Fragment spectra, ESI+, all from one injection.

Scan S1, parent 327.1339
strong (>30%): 84.0813 [C5H10N+] 264.1016 [C17H14NO2+] 281.1282 [C17H17N2O2+]
medium (5-30%): 134.0965 [C9H12N+] 148.0394 [C8H6NO2+] 198.0548 [C12H8NO2+] 212.0704 [C13H10NO2+] 236.1068 [C16H14NO+] 252.1016 [C16H14NO2+] 263.1179 [C17H15N2O+] 265.1053 282.1340 327.1326 [precursor]
weak (<5%): 70.0659 [C4H8N+]
Likely formula C18H18N2O4 ([M+H]+, ion C18H19N2O4+). Confidence 0.83. RT = 189 s.
Possible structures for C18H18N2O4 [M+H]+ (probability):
- NC(CCCCN1C(=O)c2cccc3cccc(c23)C1=O)C(=O)O (in silico) (0.18)
- not listed (0.82)

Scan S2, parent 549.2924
strong (>30%): 86.0970 [C5H12N+] 100.0761 [C5H10NO+] 116.0708 [C5H10NO2+] 120.0809 [C8H10N+] 146.0811 [C6H12NO3+] 259.1651 [C12H23N2O4+] 263.1387 [C14H19N2O3+] 287.1599 [C13H23N2O5+]
medium (5-30%): 70.0658 [C4H8N+] 72.0814 [C4H10N+] 84.0813 [C5H10N+] 293.1488 [C15H21N2O4+] 321.1455 [C16H21N2O5+] 434.2285 [C22H32N3O6+]
Likely formula C27H40N4O8 ([M+H]+, ion C27H41N4O8+). Likely class: Carboxylic acids and derivatives. Confidence 0.96. RT = 189 s

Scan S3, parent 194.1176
strong (>30%): 135.0440 [C8H7O2+] 150.0914 [C9H12NO+] 194.1175 [precursor]
medium (5-30%): 58.0659 [C3H8N+] 106.0657 [C7H8N+] 122.0962 [C8H12N+] 151.0947 153.0545 180.0437
weak (<5%): 83.0498 [C5H7O+] 107.0493 [C7H7O+] 124.0395 [C6H6NO2+] 132.0810 [C9H10N+] 136.0475
Composition C11H16NO2+; not identified further. Confidence 0.97. RT = 190 s

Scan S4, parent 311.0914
strong (>30%): 247.0752 [C17H11O2+] 311.0911 [precursor]
medium (5-30%): 84.0813 107.0495 [C7H7O+] 136.1119 211.0755 [C14H11O2+] 248.0785 265.0853 [C17H13O3+]
weak (<5%): 219.0804 [C16H11O+] 237.0899 249.0902 [C17H13O2+]
Likely formula C18H14O5 ([M+H]+, ion C18H15O5+). Confidence 0.96. RT = 191 s

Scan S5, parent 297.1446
strong (>30%): 84.0814 [C5H10N+] 192.1021 [C11H14NO2+] 255.1336 [C12H19N2O4+]
medium (5-30%): 70.0659 [C4H8N+] 72.0815 [C4H10N+] 85.0655 [C5H9O+] 86.0969 [C5H12N+] 130.0863 [C6H12NO2+] 133.0318 150.0911 [C9H12NO+] 166.0497 [C8H8NO3+] 195.1138 [C10H15N2O2+] 237.1234 [C12H17N2O3+] 251.1793
Likely formula C14H20N2O5 ([M+H]+, ion C14H21N2O5+). Likely class: Carboxylic acids and derivatives. Confidence 0.91. RT = 192 s

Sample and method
Organism: Rattus norvegicus
Instrument: Q Exactive
Study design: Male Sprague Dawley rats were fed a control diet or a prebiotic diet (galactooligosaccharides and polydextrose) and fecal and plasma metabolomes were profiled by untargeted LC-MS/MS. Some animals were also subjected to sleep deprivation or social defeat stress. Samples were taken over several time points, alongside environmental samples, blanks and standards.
Treatment: control diet
Extract: methanol-water methanol-water (1:1)
Strain: Sprague Dawley
Method: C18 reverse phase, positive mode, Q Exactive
Latitude and longitude as deposited: 42.06 N, 87.67 W
Material: feces
Time: time point 1
Study: ONR Primary - Stool and Plasma
Keywords: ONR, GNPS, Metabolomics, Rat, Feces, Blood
